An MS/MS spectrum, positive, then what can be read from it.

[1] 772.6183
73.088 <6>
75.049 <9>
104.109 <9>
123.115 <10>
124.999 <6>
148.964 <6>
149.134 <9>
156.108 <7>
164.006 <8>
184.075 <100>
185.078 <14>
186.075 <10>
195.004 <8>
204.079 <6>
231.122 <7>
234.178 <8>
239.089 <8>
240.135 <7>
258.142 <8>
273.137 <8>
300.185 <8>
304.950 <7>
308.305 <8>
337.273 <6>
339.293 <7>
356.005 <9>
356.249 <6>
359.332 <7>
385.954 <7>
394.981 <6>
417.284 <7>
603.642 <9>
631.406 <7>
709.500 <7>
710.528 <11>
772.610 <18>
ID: Level 3: PC O-36:2 | C44H86NO7P | [M+H]+. tR 6.6 min.
Annotated peaks: 603.642 = C42H83O+ | 359.332 = C25H43O+ | 337.273 = C21H37O3+ | 240.135 = C9H23NO4P+ | 204.079 = C8H15NO3P+ | 195.004 = C5H8O6P+ | 186.075 = C8H12NO4+ | 148.964 = C3H2O5P+ | 124.999 = C2H6O4P+

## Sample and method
Instrument: maXis
Run type: blank
Dataset: CF Strains ASM Media
